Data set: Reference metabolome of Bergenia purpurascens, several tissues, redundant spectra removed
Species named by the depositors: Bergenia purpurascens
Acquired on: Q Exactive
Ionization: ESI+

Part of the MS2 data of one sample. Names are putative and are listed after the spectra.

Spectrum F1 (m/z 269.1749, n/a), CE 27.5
1) 81.0707|100 (C6H9+)
2) 93.0705|78 (C7H9+)
3) 67.0551|76 (C5H7+)
4) 269.1748|61 (C15H25O4+ precursor)
5) 149.1327|60 (C11H17+)
6) 79.0550|46 (C6H7+)
7) 107.0861|40 (C8H11+)
8) 57.0344|39 (C3H5O+)
9) 69.0708|29 (C5H9+)
10) 104.9928|26
11) 95.0862|25 (C7H11+)
12) 121.1015|25 (C9H13+)
13) 195.1384|23 (C12H19O2+ (C3H6O2 lost))
14) 159.1173|22 (C12H15+)
15) 83.0862|21 (C6H11+)
16) 55.0552|19 (C4H7+)
17) 91.0549|18 (C7H7+)
18) 97.0654|17 (C6H9O+)
19) 83.0499|15 (C5H7O+)
20) 177.1277|12 (C12H17O+ (C3H8O3 lost))
21) 133.1011|12 (C10H13+)
22) 135.1171|11 (C10H15+)
Spectrum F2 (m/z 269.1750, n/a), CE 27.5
1) 81.0707|100 (C6H9+)
2) 67.0551|78 (C5H7+)
3) 269.1748|77 (C15H25O4+ precursor)
4) 93.0705|74 (C7H9+)
5) 149.1327|54 (C11H17+)
6) 79.0550|49 (C6H7+)
7) 107.0861|41 (C8H11+)
8) 69.0708|40 (C5H9+)
9) 57.0345|39 (C3H5O+)
10) 95.0862|27 (C7H11+)
11) 121.1016|24 (C9H13+)
12) 159.1170|23 (C12H15+)
13) 91.0549|23 (C7H7+)
14) 55.0552|22 (C4H7+)
15) 83.0863|20 (C6H11+)
16) 97.0654|20 (C6H9O+)
17) 135.1173|16 (C10H15+)
18) 195.1377|15 (C12H19O2+ (C3H6O2 lost))
19) 121.0651|13 (C8H9O+)
20) 177.1279|13 (C12H17O+ (C3H8O3 lost))
21) 111.0809|12 (C7H11O+)
22) 83.0498|12 (C5H7O+)
Spectrum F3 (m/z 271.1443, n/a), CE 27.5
1) 271.1442|100 (C16H19N2O2+ precursor)
2) 226.1230|40 (C15H16NO+ (CH3NO lost))
3) 228.1258|28 (C14H16N2O+•)
4) 243.1493|25 (C15H19N2O+ (CO lost))
5) 256.1208|21 (C15H16N2O2+•)
6) 227.1174|18 (C14H15N2O+ (C2H4O lost))
7) 211.0994|17 (C14H13NO+•)
8) 213.1022|16 (C13H13N2O+ (C3H6O lost))
9) 255.1127|16 (C15H15N2O2+ (CH4 lost))
10) 108.0812|11 (C7H10N+)
11) 197.0836|10 (C13H11NO+•)
12) 199.0862|8 (C12H11N2O+ (C4H8O lost))
13) 183.1040|7 (C13H13N+•)
14) 198.1276|6 (C14H16N+ (C2H3NO2 lost))
15) 214.1106|6 (C13H14N2O+•)
16) 168.0816|5 (C12H10N+)
17) 253.1339|5 (C16H17N2O+ (H2O lost))
18) 196.0758|5 (C13H10NO+ (C3H9NO lost))
19) 254.2476|5
20) 169.0884|5 (C12H11N+•)
21) 215.1544|4 (C14H19N2+ (C2O2 lost))
22) 58.0659|3 (C3H8N+)
Spectrum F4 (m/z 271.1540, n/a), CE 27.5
1) 217.1223|100 (C14H17O2+ (3 H2O lost))
2) 121.0650|88 (C8H9O+)
3) 235.1328|86 (C14H19O3+ (2 H2O lost))
4) 253.1434|63 (C14H21O4+ (H2O lost))
5) 93.0704|56 (C7H9+)
6) 147.1168|49 (C11H15+)
7) 81.0706|40 (C6H9+)
8) 97.0653|34 (C6H9O+)
9) 193.1223|33 (C12H17O2+ (C2H6O3 lost))
10) 109.0652|31 (C7H9O+)
11) 95.0860|31 (C7H11+)
12) 105.0703|30 (C8H9+)
13) 175.1118|27 (C12H15O+ (C2H8O4 lost))
14) 139.0753|26 (C8H11O2+)
15) 199.1118|26 (C14H15O+ (H8O4 lost))
16) 107.0860|25 (C8H11+)
17) 189.1273|24 (C13H17O+ (CH6O4 lost))
18) 211.1329|24 (C12H19O3+ (C2H4O2 lost))
19) 119.0857|22 (C9H11+)
20) 125.0598|20 (C7H9O2+)
21) 79.0549|20 (C6H7+)
22) 143.0704|19 (C7H11O3+)
Spectrum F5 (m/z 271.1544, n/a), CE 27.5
1) 217.1226|100 (C14H17O2+ (3 H2O lost))
2) 235.1329|97 (C14H19O3+ (2 H2O lost))
3) 121.0651|78 (C8H9O+)
4) 93.0706|71 (C7H9+)
5) 81.0707|60 (C6H9+)
6) 147.1172|55 (C11H15+)
7) 105.0704|40 (C8H9+)
8) 107.0862|39 (C8H11+)
9) 175.1123|36 (C12H15O+ (C2H8O4 lost))
10) 253.1437|35 (C14H21O4+ (H2O lost))
11) 189.1274|33 (C13H17O+ (CH6O4 lost))
12) 139.0753|33 (C8H11O2+)
13) 95.0862|31 (C7H11+)
14) 109.0653|31 (C7H9O+)
15) 119.0860|27 (C9H11+)
16) 165.1280|26 (C11H17O+)
17) 199.1120|26 (C14H15O+ (H8O4 lost))
18) 193.1227|25 (C12H17O2+ (C2H6O3 lost))
19) 97.0656|25 (C6H9O+)
20) 79.0552|24 (C6H7+)
21) 135.0807|23 (C9H11O+)
22) 171.1166|22 (C13H15+)
Spectrum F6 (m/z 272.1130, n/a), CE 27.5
1) 110.0604|100 (C6H8NO+)
2) 85.0291|19 (C4H5O2+)
3) 134.0602|8 (C8H8NO+)
4) 97.0289|6 (C5H5O2+)
5) 92.0501|5 (C6H6N+)
6) 122.0603|4 (C7H8NO+)
7) 127.0394|4
8) 69.0343|4
9) 152.0709|4
10) 254.1026|3
11) 106.0655|3
12) 145.0494|3
13) 272.1141|3 (C12H18NO6+ precursor)
14) 61.0292|3
15) 81.0341|2
16) 176.0706|2
17) 65.0393|2
18) 109.0524|2
19) 57.0344|1
20) 98.9761|1
21) 236.0917|1
22) 111.0639|1
Spectrum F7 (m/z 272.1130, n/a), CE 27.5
1) 110.0604|100 (C6H8NO+)
2) 92.0500|60 (C6H6N+)
3) 272.1128|35 (C12H18NO6+ precursor)
4) 94.0657|9 (C6H8N+)
5) 85.0291|8 (C4H5O2+)
6) 65.0394|5 (C5H5+)
7) 93.0580|5
8) 254.1022|3
9) 69.0344|3
10) 152.0706|3
11) 97.0290|2
12) 127.0390|2
13) 98.9759|2
14) 111.0637|1
15) 61.0293|1
16) 81.0341|1
17) 57.0343|1
Spectrum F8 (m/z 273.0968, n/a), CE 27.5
1) 83.0498|100 (C5H7O+)
2) 111.0444|31 (C6H7O2+)
3) 97.0289|28 (C5H5O2+)
4) 85.0290|22 (C4H5O2+)
5) 69.0343|16 (C4H5O+)
6) 55.0551|16 (C4H7+)
7) 127.0392|14 (C6H7O3+)
8) 81.0342|9 (C5H5O+)
9) 71.0499|8 (C4H7O+)
10) 99.0446|7 (C5H7O2+)
11) 129.0548|6 (C6H9O3+)
12) 255.0867|5 (C12H15O6+ (H2O lost))
13) 109.0288|5 (C6H5O2+)
14) 57.0344|5 (C3H5O+)
15) 123.0441|4 (C7H7O2+)
16) 95.0498|4
17) 273.0969|4 (C12H17O7+ precursor)
18) 53.0394|3
19) 101.0599|2
20) 119.0496|2
21) 71.0135|2
22) 145.0499|2
Spectrum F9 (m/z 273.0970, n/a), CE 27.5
1) 83.0498|100 (C5H7O+)
2) 111.0445|30 (C6H7O2+)
3) 97.0290|20 (C5H5O2+)
4) 85.0291|20 (C4H5O2+)
5) 55.0551|14 (C4H7+)
6) 69.0343|12 (C4H5O+)
7) 127.0393|11 (C6H7O3+)
8) 81.0342|7 (C5H5O+)
9) 129.0547|7 (C6H9O3+)
10) 71.0500|7 (C4H7O+)
11) 99.0446|6 (C5H7O2+)
12) 109.0288|6 (C6H5O2+)
13) 57.0344|5 (C3H5O+)
14) 255.0868|4 (C12H15O6+ (H2O lost))
15) 273.0966|4 (C12H17O7+ precursor)
16) 95.0496|3
17) 101.0604|2
18) 123.0442|2
19) 53.0394|2
20) 71.0135|2
21) 84.0530|2
22) 114.0376|2
Spectrum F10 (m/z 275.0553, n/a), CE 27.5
1) 275.0551|100 (C14H11O6+ precursor)
2) 247.0603|72 (C13H11O5+ (CO lost))
3) 159.0443|60 (C10H7O2+)
4) 131.0494|49 (C9H7O+)
5) 187.0391|49 (C11H7O3+ (C3H4O3 lost))
6) 219.0653|47 (C12H11O4+ (C2O2 lost))
7) 205.0497|39 (C11H9O4+ (C3H2O2 lost))
8) 215.0340|32 (C12H7O4+ (C2H4O2 lost))
9) 233.0445|30 (C12H9O5+ (C2H2O lost))
10) 176.0470|30 (C10H8O3+•)
11) 204.0419|23 (C11H8O4+•)
12) 257.0446|17 (C14H9O5+ (H2O lost))
13) 216.0418|15 (C12H8O4+•)
14) 229.0497|15 (C13H9O4+ (CH2O2 lost))
15) 232.0367|14 (C12H8O5+•)
16) 179.0340|12 (C9H7O4+ (C5H4O2 lost))
17) 191.0704|12 (C11H11O3+ (C3O3 lost))
18) 260.0317|10 (C13H8O6+•)
19) 177.0548|10 (C10H9O3+ (C4H2O3 lost))
20) 103.0548|10 (C8H7+)
21) 151.0391|9 (C8H7O3+)
22) 162.0314|8 (C9H6O3+•)
Spectrum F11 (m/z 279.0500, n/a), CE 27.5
1) 153.0182|100 (C7H5O4+)
2) 149.0234|97 (C8H5O3+)
3) 89.0603|32
4) 279.0499|18 (C13H11O7+ precursor)
5) 57.0707|13
6) 85.0290|11 (C4H5O2+)
7) 127.0391|10 (C6H7O3+)
8) 69.0343|8 (C4H5O+)
9) 143.0340|7 (C6H7O4+)
10) 97.0289|7 (C5H5O2+)
11) 71.0500|7
12) 79.0186|7 (C5H3O+)
13) 109.0288|7 (C6H5O2+)
14) 81.0342|6 (C5H5O+)
15) 121.0287|4 (C7H5O2+)
16) 125.0235|4 (C6H5O3+)
17) 233.0443|4 (C12H9O5+ (CH2O2 lost))
18) 159.0436|4
19) 205.0496|4
20) 131.0490|3
21) 215.0339|3
22) 123.0442|3
Spectrum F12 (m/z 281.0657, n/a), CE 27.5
1) 263.0551|100 (C13H11O6+ (H2O lost))
2) 197.0446|53 (C9H9O5+ (C4H4O2 lost))
3) 175.0392|31 (C10H7O3+)
4) 147.0441|25 (C9H7O2+)
5) 179.0340|25 (C9H7O4+)
6) 151.0391|24 (C8H7O3+)
7) 235.0602|23 (C12H11O5+ (CH2O2 lost))
8) 245.0446|21 (C13H9O5+ (2 H2O lost))
9) 207.0653|21 (C11H11O4+ (C2H2O3 lost))
10) 193.0497|17 (C10H9O4+ (C3H4O3 lost))
11) 119.0495|16 (C8H7O+)
12) 281.0657|14 (C13H13O7+ precursor)
13) 178.0262|13 (C9H6O4+•)
14) 192.0420|10 (C10H8O4+•)
15) 97.0290|9 (C5H5O2+)
16) 153.0547|8 (C8H9O3+)
17) 150.0313|8
18) 202.0263|7
19) 195.0289|7 (C9H7O5+ (C4H6O2 lost))
20) 221.0444|7 (C11H9O5+ (C2H4O2 lost))
21) 179.0699|7 (C10H11O3+)
22) 217.0498|7 (C12H9O4+ (CH2O2 + H2O lost))
Spectrum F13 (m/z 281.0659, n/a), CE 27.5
1) 263.0551|100 (C13H11O6+ (H2O lost))
2) 197.0446|55 (C9H9O5+ (C4H4O2 lost))
3) 175.0392|34 (C10H7O3+)
4) 147.0441|27 (C9H7O2+)
5) 151.0391|27 (C8H7O3+)
6) 179.0340|26 (C9H7O4+)
7) 235.0602|23 (C12H11O5+ (CH2O2 lost))
8) 245.0447|21 (C13H9O5+ (2 H2O lost))
9) 207.0653|21 (C11H11O4+ (C2H2O3 lost))
10) 193.0498|19 (C10H9O4+ (C3H4O3 lost))
11) 119.0495|17 (C8H7O+)
12) 178.0262|13 (C9H6O4+•)
13) 281.0659|13 (C13H13O7+ precursor)
14) 192.0419|11 (C10H8O4+•)
15) 153.0547|9 (C8H9O3+)
16) 150.0314|9
17) 195.0290|8 (C9H7O5+ (C4H6O2 lost))
18) 97.0290|8 (C5H5O2+)
19) 217.0496|7 (C12H9O4+ (CH2O2 + H2O lost))
20) 202.0262|7
21) 221.0445|7 (C11H9O5+ (C2H4O2 lost))
22) 219.0651|7 (C12H11O4+ (CH2O3 lost))
Spectrum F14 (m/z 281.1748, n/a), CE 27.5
1) 79.0550|100 (C6H7+)
2) 67.0551|86 (C5H7+)
3) 93.0704|83 (C7H9+)
4) 81.0706|74 (C6H9+)
5) 91.0548|63 (C7H7+)
6) 281.1747|57 (C16H25O4+ precursor)
7) 277.0083|50
8) 98.9758|49
9) 105.0703|48 (C8H9+)
10) 83.0498|41 (C5H7O+)
11) 95.0860|41 (C7H11+)
12) 147.1168|41 (C11H15+)
13) 95.0496|36 (C6H7O+)
14) 57.0344|35 (C3H5O+)
15) 171.1165|34 (C13H15+)
16) 55.0551|33 (C4H7+)
17) 116.9864|31
18) 107.0859|30 (C8H11+)
19) 258.9981|30
20) 119.0858|25 (C9H11+)
21) 81.0341|18 (C5H5O+)
22) 207.1385|18 (C13H19O2+ (C3H6O2 lost))
Spectrum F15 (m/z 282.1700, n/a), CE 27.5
1) 83.0498|100 (C5H7O+)
2) 147.0805|51 (C10H11O+)
3) 55.0551|50 (C4H7+)
4) 98.9758|28
5) 116.9863|19
6) 277.0084|16
7) 258.9976|15
8) 247.1328|12 (C15H19O3+ (H2O + NH3 lost))
9) 119.0859|12 (C9H11+)
10) 134.9967|8
11) 204.1376|6 (C13H18NO+ (C2H6O3 lost))
12) 264.1597|4 (C15H22NO3+ (H2O lost))
13) 56.9657|3
14) 148.0837|2
15) 53.0397|1
16) 84.0530|1
17) 145.0504|1
18) 278.0089|1
19) 158.0123|1
20) 117.0700|1
21) 162.0907|1
22) 245.1158|1
Spectrum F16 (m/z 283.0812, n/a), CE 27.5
1) 121.0287|100 (C7H5O2+)
2) 139.0390|10 (C7H7O3+)
3) 95.0497|5
4) 85.0291|5 (C4H5O2+)
5) 81.0342|5 (C5H5O+)
6) 69.0344|5 (C4H5O+)
7) 265.0707|4 (C13H13O6+ (H2O lost))
8) 65.0394|2 (C5H5+)
9) 109.0289|2 (C6H5O2+)
10) 111.0443|2
11) 122.0319|1
12) 283.0812|1 (C13H15O7+ precursor)
13) 97.0289|1
Spectrum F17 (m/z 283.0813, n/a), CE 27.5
1) 121.0286|100 (C7H5O2+)
2) 81.0342|15 (C5H5O+)
3) 265.0707|12 (C13H13O6+ (H2O lost))
4) 139.0391|7 (C7H7O3+)
5) 109.0288|6 (C6H5O2+)
6) 69.0342|6 (C4H5O+)
7) 85.0291|5 (C4H5O2+)
8) 95.0496|5
9) 97.0290|3
10) 127.0391|3
11) 65.0395|2 (C5H5+)
12) 111.0445|2
13) 53.0395|2
14) 99.0444|2
15) 122.0319|2
16) 57.0343|1
Spectrum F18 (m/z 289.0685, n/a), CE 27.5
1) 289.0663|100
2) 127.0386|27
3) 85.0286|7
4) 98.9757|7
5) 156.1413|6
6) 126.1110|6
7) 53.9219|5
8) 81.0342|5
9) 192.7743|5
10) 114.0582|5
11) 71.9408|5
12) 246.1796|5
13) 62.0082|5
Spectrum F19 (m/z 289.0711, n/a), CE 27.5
1) 243.0654|100 (C14H11O4+ (CH2O2 lost))
2) 215.0703|68 (C13H11O3+ (C2H2O3 lost))
3) 149.0235|65 (C8H5O3+)
4) 271.0602|40 (C15H11O5+ (H2O lost))
5) 107.0496|27 (C7H7O+)
6) 153.0184|21 (C7H5O4+)
7) 179.0341|16
8) 121.0287|9 (C7H5O2+)
9) 123.0444|7
10) 197.0597|7 (C13H9O2+ (C2H4O4 lost))
11) 81.0342|6
12) 91.0549|6
13) 169.0653|6
14) 289.0687|5 (C15H13O6+ precursor)
15) 261.1227|5
16) 244.0691|4
17) 141.0699|4
18) 243.1140|4
19) 68.9979|3
20) 127.0393|3
21) 109.0286|3
22) 135.0442|3 (C8H7O2+)
Spectrum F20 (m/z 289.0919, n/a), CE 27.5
1) 127.0391|100 (C6H7O3+)
2) 85.0291|4 (C4H5O2+)
3) 128.0426|2
4) 69.0344|1
5) 97.0290|1
6) 81.0342|1
7) 109.0287|1

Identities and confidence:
F1 (269.1749): Ion formula C15H25O4+; adduct and structure open.
F2 (269.1750): Ion formula C15H25O4+; adduct and structure open.
F3 (271.1443): Ion C16H19N2O2+, likely [M+H]+ of C16H18N2O2; structure open.
F4 (271.1540): Ion formula C14H23O5+; adduct and structure open.
F5 (271.1544): Ion formula C14H23O5+; adduct and structure open.
F6 (272.1130): Ion C12H18NO6+, likely [M+H]+ of C12H17NO6; structure open.
Chance of each structure for C12H17NO6 [M+H]+: 2-(2-aminophenoxy)-6-(hydroxymethyl)oxane-3,4,5-triol, Nc1ccccc1OC1OC(CO)C(O)C(O)C1O, p=48%; P-aminophenyl-alpha-galactopyranoside, Nc1ccc(OC2OC(CO)C(O)C(O)C2O)cc1, p=11%; not listed, p=41%
F7 (272.1130): Ion C12H18NO6+, likely [M+H]+ of C12H17NO6; structure open.
F8 (273.0968): Ion formula C12H17O7+; adduct and structure open.
F9 (273.0970): Ion formula C12H17O7+; adduct and structure open.
F10 (275.0553): Ion formula C14H11O6+; adduct and structure open.
F11 (279.0500): Ion C13H11O7+, likely [M+H]+ of C13H10O7; structure open.
Chance of each structure for C13H10O7 [M+H]+: bis(3,4,5-trihydroxyphenyl)methanone, O=C(c1cc(O)c(O)c(O)c1)c1cc(O)c(O)c(O)c1, p=10%; Exifone, O=C(c1cc(O)c(O)c(O)c1)c1ccc(O)c(O)c1O, p=9%; not listed, p=81%
F12 (281.0657): Ion C13H13O7+, likely [M+H]+ of C13H12O7; structure open.
F13 (281.0659): Ion C13H13O7+, likely [M+H]+ of C13H12O7; structure open.
F14 (281.1748): Ion formula C16H25O4+; adduct and structure open.
F15 (282.1700): Ion C15H24NO4+, likely [M+NH4]+ of C15H20O4; structure open.
Chance of each structure for C15H20O4 [M+NH4]+: CC=C(C)C(=O)OCC(C)(O)c1ccc(C)cc1O, p=10%; not listed, p=90%
F16 (283.0812): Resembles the [M+H-H2O]+ spectrum of Glucopyranose, 1-O-[(2E)-3-(2-hydroxyphenyl)-1-oxo-2-propen-1-yl]- (O=C(C=Cc1ccccc1O)OC1OC(CO)C(O)C(O)C1O, m/z 309.0969); the precursor differs by -C2H2. That gives C13H15O7+. Treat the relationship as a lead only.
F17 (283.0813): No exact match. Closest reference: Glucopyranose, 1-O-[(2E)-3-(2-hydroxyphenyl)-1-oxo-2-propen-1-yl]-, O=C(C=Cc1ccccc1O)OC1OC(CO)C(O)C(O)C1O ([M+H-H2O]+ 309.0969), shifted by -26.0157 (-C2H2). Ion formula C13H15O7+. Treat the relationship as a lead only.
F18 (289.0685): Unknown.
F19 (289.0711): Tentative: Dihydrokaempferol (C15H12O6, [M+H]+), O=C1c2c(O)cc(O)cc2OC(c2ccc(O)cc2)C1O, or a close isomer. The isomer Maesopsin (O=C1c2c(O)cc(O)cc2OC1(O)Cc1ccc(O)cc1) fits about as well.
F20 (289.0919): Ion formula C12H17O8+; adduct and structure open.
